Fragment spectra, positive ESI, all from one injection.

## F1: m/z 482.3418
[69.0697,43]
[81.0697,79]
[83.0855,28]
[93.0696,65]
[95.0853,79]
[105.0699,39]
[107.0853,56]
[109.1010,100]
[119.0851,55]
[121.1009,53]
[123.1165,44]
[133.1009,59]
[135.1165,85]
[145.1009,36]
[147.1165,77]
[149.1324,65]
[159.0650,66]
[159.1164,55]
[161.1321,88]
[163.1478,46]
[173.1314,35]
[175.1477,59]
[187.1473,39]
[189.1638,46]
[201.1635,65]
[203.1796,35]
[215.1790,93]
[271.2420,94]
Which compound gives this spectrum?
C27H48NO6+; most likely C27H44O6 as [M+NH4]+. No structure assigned. Eluted at 9.7 min.
Assigned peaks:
m/z 271.2420 C20H31+
m/z 215.1790 C16H23+
m/z 203.1796 C15H23+
m/z 201.1635 C15H21+
m/z 189.1638 C14H21+
m/z 187.1473 C14H19+
m/z 175.1477 C13H19+
m/z 163.1478 C12H19+
m/z 161.1321 C12H17+
m/z 159.1164 C12H15+
m/z 159.0650 C7H11O4+
m/z 149.1324 C11H17+
m/z 147.1165 C11H15+
m/z 145.1009 C11H13+
m/z 135.1165 C10H15+
m/z 133.1009 C10H13+
m/z 123.1165 C9H15+
m/z 121.1009 C9H13+
m/z 119.0851 C9H11+
m/z 109.1010 C8H13+
m/z 107.0853 C8H11+
m/z 105.0699 C8H9+
m/z 95.0853 C7H11+
m/z 93.0696 C7H9+
m/z 83.0855 C6H11+
m/z 81.0697 C6H9+
m/z 69.0697 C5H9+

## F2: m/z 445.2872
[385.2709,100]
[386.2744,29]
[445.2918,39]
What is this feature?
C25H42NaO5+; most likely C25H42O5 as [M+Na]+. No structure assigned. Eluted at 9.5 min.
Assigned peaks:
m/z 445.2918 precursor
m/z 385.2709 C23H38NaO3+ (loss of C2H4O2)

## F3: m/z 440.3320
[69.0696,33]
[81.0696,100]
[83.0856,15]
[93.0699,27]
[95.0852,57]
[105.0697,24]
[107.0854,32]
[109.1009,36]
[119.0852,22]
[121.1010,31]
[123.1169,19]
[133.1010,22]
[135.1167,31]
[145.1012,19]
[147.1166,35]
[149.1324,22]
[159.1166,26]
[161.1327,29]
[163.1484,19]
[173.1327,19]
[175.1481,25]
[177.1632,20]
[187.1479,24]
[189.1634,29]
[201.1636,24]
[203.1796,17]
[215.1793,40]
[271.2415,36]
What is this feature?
C25H46NO5+; most likely C25H42O5 as [M+NH4]+. No structure assigned. This ion alone may not settle the call. Eluted at 9.5 min.
Assigned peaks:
m/z 215.1793 C16H23+
m/z 203.1796 C15H23+
m/z 201.1636 C15H21+
m/z 189.1634 C14H21+
m/z 187.1479 C14H19+
m/z 177.1632 C13H21+
m/z 175.1481 C13H19+
m/z 173.1327 C13H17+
m/z 163.1484 C12H19+
m/z 161.1327 C12H17+
m/z 159.1166 C12H15+
m/z 149.1324 C11H17+
m/z 147.1166 C11H15+
m/z 145.1012 C11H13+
m/z 135.1167 C10H15+
m/z 133.1010 C10H13+
m/z 123.1169 C9H15+
m/z 121.1010 C9H13+
m/z 119.0852 C9H11+
m/z 109.1009 C8H13+
m/z 107.0854 C8H11+
m/z 105.0697 C8H9+
m/z 95.0852 C7H11+
m/z 93.0699 C7H9+
m/z 83.0856 C6H11+
m/z 81.0696 C6H9+
m/z 69.0696 C5H9+

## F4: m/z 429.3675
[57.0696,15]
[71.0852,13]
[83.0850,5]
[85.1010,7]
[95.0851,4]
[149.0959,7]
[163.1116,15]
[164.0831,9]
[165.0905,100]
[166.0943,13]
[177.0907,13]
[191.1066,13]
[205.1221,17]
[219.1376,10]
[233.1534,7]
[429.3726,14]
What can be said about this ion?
Composition C29H49O2+; not identified further. Eluted at 11.8 min.
Possible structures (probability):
0.12 Cc1c(C)c2c(c(C)c1O)C=CC(C)(CCCC(C)CCCC(C)CCCC(C)C)O2 as [M+H]+
0.09 Tocopherylquinone, CC1=C(C)C(=O)C(CCC(C)(O)CCCC(C)CCCC(C)CCCC(C)C)=C(C)C1=O as [M+H-H2O]+
0.04 Cc1c(C)c2c(c(C)c1O)CCC(C)(CCCC(C)CCCC(C)CCCC(C)(C)O)O2 as [M+H-H2O]+
0.03 13-hydroxy-alpha-tocopherol, Cc1c(C)c2c(c(C)c1O)CCC(C)(CCCC(C)CCCC(C)CCCC(C)CO)O2 as [M+H-H2O]+
0.72 not listed
Assigned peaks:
m/z 429.3726 precursor
m/z 233.1534 C15H21O2+
m/z 219.1376 C14H19O2+
m/z 205.1221 C13H17O2+
m/z 191.1066 C12H15O2+
m/z 177.0907 C11H13O2+
m/z 165.0905 C10H13O2+
m/z 163.1116 C11H15O+
m/z 149.0959 C10H13O+
m/z 95.0851 C7H11+
m/z 85.1010 C6H13+
m/z 83.0850 C6H11+
m/z 71.0852 C5H11+
m/z 57.0696 C4H9+

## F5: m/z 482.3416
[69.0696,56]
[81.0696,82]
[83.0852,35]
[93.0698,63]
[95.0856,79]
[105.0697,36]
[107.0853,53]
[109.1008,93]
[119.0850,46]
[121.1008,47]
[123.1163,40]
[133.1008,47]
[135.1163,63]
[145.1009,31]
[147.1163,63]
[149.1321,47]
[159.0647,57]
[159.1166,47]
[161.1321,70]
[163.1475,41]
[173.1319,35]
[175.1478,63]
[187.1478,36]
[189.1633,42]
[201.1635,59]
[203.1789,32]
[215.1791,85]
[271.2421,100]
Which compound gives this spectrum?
C27H48NO6+; most likely C27H44O6 as [M+NH4]+. No structure assigned. Eluted at 9.7 min.
Assigned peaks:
m/z 271.2421 C20H31+
m/z 215.1791 C16H23+
m/z 203.1789 C15H23+
m/z 201.1635 C15H21+
m/z 189.1633 C14H21+
m/z 187.1478 C14H19+
m/z 175.1478 C13H19+
m/z 173.1319 C13H17+
m/z 163.1475 C12H19+
m/z 161.1321 C12H17+
m/z 159.1166 C12H15+
m/z 159.0647 C7H11O4+
m/z 149.1321 C11H17+
m/z 147.1163 C11H15+
m/z 145.1009 C11H13+
m/z 135.1163 C10H15+
m/z 133.1008 C10H13+
m/z 123.1163 C9H15+
m/z 121.1008 C9H13+
m/z 119.0850 C9H11+
m/z 109.1008 C8H13+
m/z 107.0853 C8H11+
m/z 105.0697 C8H9+
m/z 95.0856 C7H11+
m/z 93.0698 C7H9+
m/z 83.0852 C6H11+
m/z 81.0696 C6H9+
m/z 69.0696 C5H9+

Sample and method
Organism or sample type: Taonia atomaria
MS platform: LCMS q-TOF
Preparation in this study: Thallus parts dipped 5 s in MeOH, dried under N2, redissolved in MeOH; UHPLC Kinetex Phenyl-Hexyl column, Bruker QToF Impact II, positive ESI.
Extract: methanol surface dip (5 s)
Material: thallus surface
Data set: Taonia atomaria intrathallE project LCMS pos
